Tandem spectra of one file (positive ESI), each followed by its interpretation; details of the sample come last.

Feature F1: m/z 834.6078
  355.2627:999 C24H35O2+
  373.2730:907 C24H37O3+
  426.3209:307 C24H44NO5+
  356.2658:256
  374.2761:224
  431.2754:215 C26H39O5+
  427.3245:91
  391.2829:75 C24H39O4+
  375.2779:39
  357.2678:36
  337.2509:34
  817.5825:28
  449.2838:28
  429.2603:25
  245.1523:24
  392.2892:21
ID: Ion formula C48H84NO10+; adduct and structure open. Observed at 428 s.

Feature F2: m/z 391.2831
  355.2629:999 C24H35O2+ loss of 2 H2O
  213.1623:470 C16H21+
  147.1161:391 C11H15+
  199.1470:320 C15H19+
  356.2640:278
  159.1158:266 C12H15+
  145.1000:247 C11H13+
  133.1014:224 C10H13+
  161.1311:218 C12H17+
  247.1698:197 C16H23O2+
  373.2729:161
  135.1177:149
  105.0695:137 C8H9+
  119.0846:135 C9H11+
  143.0852:128 C11H11+
  227.1784:125 C17H23+
  255.2089:117 C19H27+
  319.2426:115 C24H31+ loss of H8O4
  337.2524:111 C24H33O+ loss of 3 H2O
  245.1532:108 C16H21O2+
  207.1363:102 C13H19O2+
  173.1336:102
ID: [M+H-H2O]+ of cholic acid (C24H40O5); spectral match. CC(CCC(=O)O)C1CCC2C3C(O)CC4CC(O)CCC4(C)C3CC(O)C12C The isomer CC(CCC(=O)O)C1CCC2(O)C3C(O)CC4CC(O)CCC4(C)C3CCC12C fits about as well. Observed at 428 s.

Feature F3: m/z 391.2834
  355.2617:999 C24H35O2+ loss of 2 H2O
  147.1155:694 C11H15+
  159.1164:666 C12H15+
  173.1315:482 C13H17+
  199.1470:456 C15H19+
  133.1005:440 C10H13+
  247.1697:400 C16H23O2+
  145.1001:372 C11H13+
  161.1313:342 C12H17+
  337.2513:323 C24H33O+ loss of 3 H2O
  119.0852:305 C9H11+
  213.1628:292 C16H21+
  135.1167:287 C10H15+
  121.1006:266 C9H13+
  356.2650:266
  227.1782:237 C17H23+
  207.1377:224 C13H19O2+
  95.0841:223
  241.1939:220 C18H25+
  131.0851:219 C10H11+
  105.0690:201 C8H9+
  107.0849:195 C8H11+
ID: Ion formula C24H39O4+; adduct and structure open. Observed at 452 s.

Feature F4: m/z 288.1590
  201.0537:999 C12H9O3+ loss of C5H13N
  135.0431:448 C8H7O2+
  143.0471:275
  115.0526:241
  288.1574:218 C17H22NO3+ precursor
  171.0416:198
  202.0540:174
  161.0595:139 C10H9O2+
  112.0763:125
  103.0523:122
  159.0455:119
  217.1516:99
  201.1033:96
  104.0595:92
  116.0553:90
  110.1125:89
  212.8903:83
  95.0923:82
  144.0490:82
  212.1485:81
  145.0627:78
  230.1556:78
ID: Ion formula C17H22NO3+; adduct and structure open. Observed at 453 s.

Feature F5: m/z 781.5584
  391.2816:999 C24H39O4+
  355.2603:633 C24H35O2+
  356.2660:342
  337.2526:304 C24H33O+
  392.2871:204
  213.1600:183
  215.1439:127
  475.5632:120
  338.2495:117
  453.1786:116
  136.0726:107
  515.7188:106
  666.2641:102
  245.0694:95
  373.2741:95 C24H37O3+
  489.1309:95
  409.2387:94
  357.2886:92
  373.0384:92
  180.1040:90
  560.7731:90
  616.1565:90
ID: Ion formula C48H77O8+; adduct and structure open. Observed at 454 s.

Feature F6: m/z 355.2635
  147.1172:999 C11H15+
  133.0991:901
  215.1800:879 C16H23+
  161.1317:826 C12H17+
  109.1011:761 C8H13+
  119.0851:754 C9H11+
  135.1157:704 C10H15+
  145.1018:597
  149.1320:561 C11H17+
  201.1629:530 C15H21+
  107.0848:494 C8H11+
  175.1488:471
  121.1013:467 C9H13+
  319.2417:397 C24H31+ loss of 2 H2O
  163.1454:389
  189.1643:387 C14H21+
  275.1990:370 C18H27O2+ loss of C6H8
  261.1866:367
  195.1366:361 C12H19O2+
  159.1164:356 C12H15+
  173.1312:350 C13H17+
  249.1830:343 C16H25O2+
ID: Ion formula C24H35O2+; adduct and structure open. May be an in-source fragment. Observed at 463 s.

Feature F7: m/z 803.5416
  413.2649:999
  414.2685:279
  415.2778:105
  431.2748:44 C24H40NaO5+
  355.2611:33
  373.2729:31
  416.2843:29
ID: Ion formula C48H76NaO8+; adduct and structure open. Observed at 468 s.

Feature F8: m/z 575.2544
  440.2226:999
  250.1014:426 C17H13FN+
  441.2249:408
  292.1496:347 C20H19FN+
  466.2018:308
  276.1184:164 C19H15FN+
  380.1640:151
  422.2119:149
  467.2025:139
  362.1551:126 C23H21FNO2+
  251.1063:99
  294.1630:94 C20H21FN+
  398.1736:92
  293.1524:77
  442.2313:74
  423.2124:56
  404.2010:52
  575.2497:50 C33H36FN2O6+ precursor
  308.1455:49
  381.1995:48
  381.1690:48
  424.1514:44
ID: Level 3: C33H35FN2O6 | [M+H]+ | para-Hydroxyatorvastatin or isomer | CC(C)c1c(C(=O)Nc2ccc(O)cc2)c(-c2ccccc2)c(-c2ccc(F)cc2)n1CCC(O)CC(O)CC(=O)O The spectrum does not separate it from ortho-Hydroxyatorvastatin (CC(C)c1c(C(=O)Nc2ccccc2O)c(-c2ccccc2)c(-c2ccc(F)cc2)n1CCC(O)CC(O)CC(=O)O). Observed at 479 s.

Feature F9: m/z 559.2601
  440.2225:999
  250.1023:624 C17H13FN+
  380.1646:461
  292.1468:268 C17H21FO3+•
  466.2055:229 C30H27FN2O2+•
  441.2277:223
  294.1651:206 C20H21FN+
  293.1540:196
  252.1143:181
  422.2189:147
  276.1433:124
  276.1138:118
  450.2549:115
  467.2637:107
  367.2179:105
  320.1454:103 C21H19FNO+
  390.1466:101 C24H21FNO3+
  559.2597:101 C33H36FN2O5+ precursor
  362.1490:98
  290.1378:97
  442.2277:97
  302.0877:93
ID: Ion C33H36FN2O5+, likely [M+H]+ of C33H35FN2O5; structure open. Class: Pyrroles. Observed at 495 s.

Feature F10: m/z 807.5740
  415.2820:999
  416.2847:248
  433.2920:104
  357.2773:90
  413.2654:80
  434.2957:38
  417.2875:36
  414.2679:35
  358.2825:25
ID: Ion formula C48H80NaO8+; adduct and structure open. Class: Steroids and steroid derivatives. Observed at 501 s.

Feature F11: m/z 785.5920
  357.2786:999 C24H37O2+
  358.2796:439
  355.2617:156 C24H35O2+
  339.2654:132 C24H35O+
  373.2722:106 C24H37O3+
  375.2860:62 C24H39O3+
  359.2848:60
  215.1783:55 C16H23+
  338.2571:43
  163.1492:41
  195.1389:39
  221.1557:35
  322.2608:34
  276.2040:34
  356.2669:33
  229.1958:32
  207.1400:28
  181.1225:27
  340.2705:26
  243.2079:26
  203.1812:26
  275.2009:25
ID: Ion formula C48H81O8+; adduct and structure open. Observed at 506 s.
Possible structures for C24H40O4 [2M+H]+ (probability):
Deoxycholic acid, CC(CCC(=O)O)C1CCC2C3CCC4CC(O)CCC4(C)C3CC(O)C12C, p=0.30
ChenoDeoxyCholic acid, CC(CCC(=O)O)C1CCC2C3C(O)CC4CC(O)CCC4(C)C3CCC12C, p=0.13
Hyodeoxycholic acid, CC(CCC(=O)O)C1CCC2C3CC(O)C4CC(O)CCC4(C)C3CCC12C, p=0.05
CC(CCC(=O)O)C1CCC2C3CCC4CC(O)CCC4(C)C3C(O)CC12C, p=0.04
1beta,3alpha-Dihydroxy-5beta-cholan-24-oic Acid, CC(CCC(=O)O)C1CCC2C3CCC4CC(O)CC(O)C4(C)C3CCC12C, p=0.03
none of these, p=0.45

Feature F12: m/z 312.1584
  169.0645:999 C12H9O+
  227.0706:577 C14H11O3+ loss of C5H11N
  141.0701:545 C11H9+
  197.0579:483 C13H9O2+
  199.0773:345
  131.0498:298
  170.0676:228
  161.0588:200 C10H9O2+
  228.0757:144
  247.1152:120
  142.0737:108
  149.0662:97
  165.0206:97
  112.0804:94
  124.0877:93
  97.1033:90
  244.1215:89
  170.9978:87
  159.0409:86
  229.0715:83
  227.9057:82
  116.0560:81
ID: Ion formula C19H22NO3+; adduct and structure open. Class: Benzodioxoles. Observed at 508 s.

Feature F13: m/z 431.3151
  271.2043:999 C19H27O+
  253.1943:631 C19H25+
  157.1010:257 C12H13+
  254.1952:201
  272.2075:194
  273.2187:189
  413.3070:184
  147.1170:170 C11H15+
  185.0753:164
  255.2070:134
  175.1151:129
  133.1003:123 C10H13+
  266.1309:118
  355.2611:117 C24H35O2+ loss of C3H8O2
  121.0989:110
  159.1178:105
  264.1177:104
  123.0235:98
  197.1345:95
  320.1110:78
  213.1634:77 C16H21+
  414.3043:68
ID: Ion formula C27H43O4+; adduct and structure open. Observed at 561 s.

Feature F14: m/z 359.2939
  149.1313:999 C11H17+
  135.1165:984 C10H15+
  163.1473:589 C12H19+
  107.0850:512 C8H11+
  359.2924:509 C24H39O2+ precursor
  195.1374:503 C12H19O2+
  121.1015:483 C9H13+
  109.1002:347 C8H13+
  133.0995:339
  147.1148:337
  177.1637:330 C13H21+
  161.1310:314 C12H17+
  95.0862:262 C7H11+
  323.2723:256 C24H35+ loss of 2 H2O
  163.1092:254
  175.1494:243
  209.1533:239 C13H21O2+
  189.1636:230 C14H21+
  249.1842:227 C16H25O2+
  263.2007:222 C17H27O2+ loss of C7H12
  123.1155:212 C9H15+
  119.0849:211 C9H11+
ID: [M+H-H2O]+ of Lithocholic acid (C24H40O3); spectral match. C12CCC3CC(O)CCC3(C)C1CCC1(C)C(C(C)CCC(=O)O)CCC21 No standard was run, so an isomer is possible. Observed at 593 s.

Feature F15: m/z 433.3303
  273.2202:999 C19H29O+
  255.2105:961 C19H27+
  147.1160:241 C11H15+
  274.2227:235
  159.1165:207 C12H15+
  415.3227:185
  145.1001:173 C11H13+
  161.1327:166 C12H17+
  416.3204:144
  173.1354:127
  301.1445:115
  135.1161:110 C10H15+
  256.2151:104
  257.2249:90 C19H29+
  257.1388:89
  169.0306:86
  239.1315:86
  433.3290:80 C27H45O4+ precursor
  175.1446:74
  149.1317:73 C11H17+
  131.0874:71
  275.2257:70
ID: Ion C27H45O4+, likely [M+H]+ of C27H44O4; structure open. Observed at 596 s.

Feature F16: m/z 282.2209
  282.2215:999 C20H28N+ precursor
  134.0964:874 C9H12N+
  135.0997:259
  210.1270:236 C15H16N+ loss of C5H12
  150.0277:110
  212.1388:99
  211.1364:95
  106.0622:86
  95.0845:78 C7H11+
  169.0908:71
  154.9724:69
  107.0872:58
  237.9619:54
  149.1366:52
  197.1319:52 C15H17+ loss of C5H11N
  171.1175:52
  172.0913:51
  63.9132:49
  111.0805:48
  179.0468:48
  204.0771:48
  154.0601:48
ID: Ion C20H28N+, likely [M+H]+ of C20H27N; structure open. Observed at 732 s.
Possible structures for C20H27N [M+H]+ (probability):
DBDPA, CC(C)(C)c1ccc(Nc2ccc(C(C)(C)C)cc2)cc1, p=0.37
N-phenyl-4-(2,4,4-trimethylpentan-2-yl)aniline, CC(C)(C)CC(C)(C)c1ccc(Nc2ccccc2)cc1, p=0.33
none of these, p=0.30

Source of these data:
Species: Homo sapiens
Acquired on: maXis
Preparation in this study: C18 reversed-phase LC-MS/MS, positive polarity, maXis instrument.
Material: stool
Method: C18 LC-MS/MS, positive mode, maXis
Clinical group: inflammatory bowel disease
Title: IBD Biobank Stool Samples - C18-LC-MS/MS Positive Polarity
Keywords: Human, IBD, Stool
MassIVE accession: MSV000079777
